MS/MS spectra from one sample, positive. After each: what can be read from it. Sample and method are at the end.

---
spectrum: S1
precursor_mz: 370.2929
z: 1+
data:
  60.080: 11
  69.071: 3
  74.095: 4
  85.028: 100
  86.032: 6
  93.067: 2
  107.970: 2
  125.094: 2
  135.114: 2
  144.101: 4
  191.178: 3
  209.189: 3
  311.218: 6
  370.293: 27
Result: acylcarnitine; CAR 14:1; C21H39NO4; [M+H]+. Elutes at 14.3 min.
Peaks:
  m/z 60.080 C3H10N+
  m/z 74.095 C4H12N+
  m/z 85.028 C4H5O2+
  m/z 370.293 C21H40NO4+ precursor

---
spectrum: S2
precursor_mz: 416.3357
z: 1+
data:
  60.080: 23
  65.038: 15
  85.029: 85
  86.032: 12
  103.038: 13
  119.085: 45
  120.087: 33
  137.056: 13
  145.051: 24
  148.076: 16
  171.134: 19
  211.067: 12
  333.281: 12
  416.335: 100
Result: [M+H]+ of CAR 16:0;O, C23H45NO5 (rule-based lipid annotation). Elutes at 15.1 min.
Peaks:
  m/z 60.080 C3H10N+
  m/z 65.038 C5H5+
  m/z 85.029 C4H5O2+
  m/z 103.038 C4H7O3+
  m/z 119.085 C9H11+
  m/z 145.051 C6H9O4+
  m/z 148.076 C9H10NO+
  m/z 333.281 C22H37O2+
  m/z 416.335 C23H46NO5+ precursor

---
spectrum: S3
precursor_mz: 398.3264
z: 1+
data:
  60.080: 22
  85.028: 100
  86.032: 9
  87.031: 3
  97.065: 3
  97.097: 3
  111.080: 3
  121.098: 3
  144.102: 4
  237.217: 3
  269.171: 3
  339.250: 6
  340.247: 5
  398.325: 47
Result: acylcarnitine; CAR 16:1; C23H43NO4; [M+H]+. Elutes at 15.2 min.
Peaks:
  m/z 60.080 C3H10N+
  m/z 85.028 C4H5O2+
  m/z 339.250 C20H35O4+
  m/z 340.247 C19H34NO4+
  m/z 398.325 C23H44NO4+ precursor

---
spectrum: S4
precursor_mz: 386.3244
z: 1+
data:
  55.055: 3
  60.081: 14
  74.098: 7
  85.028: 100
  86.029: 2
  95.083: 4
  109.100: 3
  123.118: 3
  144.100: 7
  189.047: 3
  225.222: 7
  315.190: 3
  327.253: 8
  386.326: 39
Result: acylcarnitine; CAR 15:0; C22H43NO4; [M+H]+. Elutes at 15.4 min.
Peaks:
  m/z 60.081 C3H10N+
  m/z 85.028 C4H5O2+
  m/z 225.222 C15H29O+
  m/z 327.253 C19H35O4+
  m/z 386.326 C22H44NO4+ precursor

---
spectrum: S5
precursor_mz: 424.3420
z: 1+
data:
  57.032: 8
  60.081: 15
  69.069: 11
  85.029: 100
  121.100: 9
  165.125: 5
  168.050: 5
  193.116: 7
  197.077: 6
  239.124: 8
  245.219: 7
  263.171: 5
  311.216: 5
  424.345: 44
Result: Composition C25H46NO4+; not identified further. Elutes at 15.5 min.
Peaks:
  m/z 60.081 C3H10N+
  m/z 69.069 C5H9+
  m/z 85.029 C4H5O2+
  m/z 424.345 C25H46NO4+ precursor

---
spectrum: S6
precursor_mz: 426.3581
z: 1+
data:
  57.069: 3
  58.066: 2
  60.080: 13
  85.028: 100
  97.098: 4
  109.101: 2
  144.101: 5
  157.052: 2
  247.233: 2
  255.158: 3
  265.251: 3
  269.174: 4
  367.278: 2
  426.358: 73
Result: Composition C25H48NO4+; not identified further. Likely class: Fatty Acyls. Elutes at 15.9 min.
Peaks:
  m/z 60.080 C3H10N+
  m/z 85.028 C4H5O2+
  m/z 144.101 C7H14NO2+
  m/z 269.174 C15H25O4+
  m/z 426.358 C25H48NO4+ precursor

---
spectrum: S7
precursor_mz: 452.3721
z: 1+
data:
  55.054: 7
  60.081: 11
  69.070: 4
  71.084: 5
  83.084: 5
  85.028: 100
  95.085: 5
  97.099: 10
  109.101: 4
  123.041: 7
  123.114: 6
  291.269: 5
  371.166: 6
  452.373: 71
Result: Composition C27H50NO4+; not identified further. Elutes at 16.1 min.
Peaks:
  m/z 55.054 C4H7+
  m/z 60.081 C3H10N+
  m/z 69.070 C5H9+
  m/z 83.084 C6H11+
  m/z 85.028 C4H5O2+
  m/z 95.085 C7H11+
  m/z 109.101 C8H13+
  m/z 291.269 C20H35O+
  m/z 452.373 C27H50NO4+ precursor

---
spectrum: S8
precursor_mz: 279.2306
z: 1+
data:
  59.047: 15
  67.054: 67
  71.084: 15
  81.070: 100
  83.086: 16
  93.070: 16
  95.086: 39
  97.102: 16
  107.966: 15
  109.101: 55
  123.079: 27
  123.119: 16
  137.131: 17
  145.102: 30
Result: Composition C18H31O2+; not identified further. Elutes at 16.3 min.
Peaks:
  m/z 67.054 C5H7+
  m/z 81.070 C6H9+
  m/z 83.086 C6H11+
  m/z 93.070 C7H9+
  m/z 95.086 C7H11+
  m/z 97.102 C7H13+
  m/z 109.101 C8H13+
  m/z 123.079 C8H11O+
  m/z 137.131 C10H17+

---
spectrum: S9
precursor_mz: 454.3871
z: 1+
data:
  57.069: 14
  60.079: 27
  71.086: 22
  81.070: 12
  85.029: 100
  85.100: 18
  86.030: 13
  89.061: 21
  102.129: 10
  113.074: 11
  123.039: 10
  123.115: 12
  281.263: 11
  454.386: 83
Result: Level 3: CAR 20:1 | C27H51NO4 | [M+H]+. Double-bond position and branching are not determined. Elutes at 16.5 min.
Peaks:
  m/z 57.069 C4H9+
  m/z 60.079 C3H10N+
  m/z 71.086 C5H11+
  m/z 81.070 C6H9+
  m/z 85.029 C4H5O2+
  m/z 85.100 C6H13+
  m/z 102.129 C6H16N+
  m/z 454.386 C27H52NO4+ precursor

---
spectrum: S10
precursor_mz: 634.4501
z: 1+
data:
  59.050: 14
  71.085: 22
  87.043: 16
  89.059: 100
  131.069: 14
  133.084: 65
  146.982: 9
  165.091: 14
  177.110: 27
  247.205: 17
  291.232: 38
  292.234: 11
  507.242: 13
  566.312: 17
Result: [M+NH4]+ of C33H60O10. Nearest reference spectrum Nonoxynol-9, CCCCCCCCCc1ccc(OCCOCCOCCOCCOCCOCCOCCOCCOCCO)cc1; the fit is partial, so an isomer is as likely. Elutes at 17.1 min.
Peaks:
  m/z 71.085 C5H11+
  m/z 87.043 C4H7O2+
  m/z 89.059 C4H9O2+
  m/z 133.084 C6H13O3+
  m/z 165.091 C10H13O2+
  m/z 247.205 C17H27O+
  m/z 291.232 C19H31O2+

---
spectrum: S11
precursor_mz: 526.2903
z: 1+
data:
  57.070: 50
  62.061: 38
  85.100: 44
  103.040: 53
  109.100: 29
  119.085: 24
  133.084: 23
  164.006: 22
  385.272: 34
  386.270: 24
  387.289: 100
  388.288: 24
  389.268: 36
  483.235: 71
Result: The ion is best explained as C27H45NO7P+. Elutes at 17.2 min.
Peaks:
  m/z 57.070 C4H9+
  m/z 62.061 C2H8NO+
  m/z 85.100 C6H13+
  m/z 103.040 C4H7O3+
  m/z 109.100 C8H13+
  m/z 119.085 C9H11+
  m/z 385.272 C25H37O3+
  m/z 386.270 C24H36NO3+
  m/z 387.289 C25H39O3+
  m/z 389.268 C24H37O4+

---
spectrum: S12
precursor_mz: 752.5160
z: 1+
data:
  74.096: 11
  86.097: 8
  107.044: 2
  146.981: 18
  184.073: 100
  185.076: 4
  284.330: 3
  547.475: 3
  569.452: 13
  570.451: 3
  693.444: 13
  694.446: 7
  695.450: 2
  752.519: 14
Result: Composition C40H76NNaO8P+; not identified further. Likely class: Glycerophospholipids. Elutes at 17.3 min.
Peaks:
  m/z 74.096 C4H12N+
  m/z 86.097 C5H12N+
  m/z 146.981 C2H5NaO4P+
  m/z 693.444 C37H67NaO8P+
  m/z 694.446 C36H66NNaO8P+
  m/z 752.519 C40H76NNaO8P+ precursor

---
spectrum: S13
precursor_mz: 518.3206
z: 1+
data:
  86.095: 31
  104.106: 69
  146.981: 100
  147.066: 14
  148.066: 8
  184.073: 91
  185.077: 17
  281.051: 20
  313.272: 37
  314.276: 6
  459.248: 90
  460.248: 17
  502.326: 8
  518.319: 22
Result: Tentative: LPC 16:0 (C24H50NO7P, [M+Na]+). Branching and the place of the chain on the backbone are not determined. Belongs to lysophosphatidylcholine. Elutes at 17.5 min.
Peaks:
  m/z 104.106 C5H14NO+
  m/z 146.981 C2H5NaO4P+
  m/z 313.272 C19H37O3+
  m/z 459.248 C21H41NaO7P+
  m/z 518.319 C24H50NNaO7P+ precursor

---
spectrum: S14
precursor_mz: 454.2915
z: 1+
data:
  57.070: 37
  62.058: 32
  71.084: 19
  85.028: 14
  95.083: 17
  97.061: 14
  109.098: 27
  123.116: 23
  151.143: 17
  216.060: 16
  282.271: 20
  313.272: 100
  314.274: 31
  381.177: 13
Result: Lipid: LPE 16:0 (C21H44NO7P, [M+H]+). Elutes at 17.5 min.
Peaks:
  m/z 57.070 C4H9+
  m/z 85.028 C4H5O2+
  m/z 123.116 C9H15+
  m/z 313.272 C19H37O3+

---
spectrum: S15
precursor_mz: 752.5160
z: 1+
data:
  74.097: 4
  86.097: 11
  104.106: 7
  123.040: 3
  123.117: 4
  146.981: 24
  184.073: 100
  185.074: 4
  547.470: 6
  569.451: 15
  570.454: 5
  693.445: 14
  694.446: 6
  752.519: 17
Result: Composition C40H76NNaO8P+; not identified further. Likely class: Glycerophospholipids. Elutes at 17.9 min.
Peaks:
  m/z 74.097 C4H12N+
  m/z 86.097 C5H12N+
  m/z 104.106 C5H14NO+
  m/z 146.981 C2H5NaO4P+
  m/z 693.445 C37H67NaO8P+
  m/z 752.519 C40H76NNaO8P+ precursor

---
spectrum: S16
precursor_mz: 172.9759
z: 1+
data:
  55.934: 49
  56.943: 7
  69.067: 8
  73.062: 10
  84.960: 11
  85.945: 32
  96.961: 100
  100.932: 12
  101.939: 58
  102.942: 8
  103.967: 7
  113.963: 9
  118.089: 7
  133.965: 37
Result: No confident match or formula. Elutes at 20.1 min.

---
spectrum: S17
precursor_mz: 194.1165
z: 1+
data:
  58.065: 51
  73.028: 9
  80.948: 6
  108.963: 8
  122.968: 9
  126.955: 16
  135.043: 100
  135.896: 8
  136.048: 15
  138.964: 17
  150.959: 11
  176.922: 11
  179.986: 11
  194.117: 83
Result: Ion C11H16NO2+, likely [M+H]+ of C11H15NO2; structure open. Elutes at 21.6 min.
Peaks:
  m/z 58.065 C3H8N+
  m/z 73.028 C3H5O2+
  m/z 135.043 C8H7O2+
  m/z 194.117 C11H16NO2+ precursor

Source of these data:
Study organism: Homo sapiens
Instrument: 6545 Q-TOF LC/MS
Preparation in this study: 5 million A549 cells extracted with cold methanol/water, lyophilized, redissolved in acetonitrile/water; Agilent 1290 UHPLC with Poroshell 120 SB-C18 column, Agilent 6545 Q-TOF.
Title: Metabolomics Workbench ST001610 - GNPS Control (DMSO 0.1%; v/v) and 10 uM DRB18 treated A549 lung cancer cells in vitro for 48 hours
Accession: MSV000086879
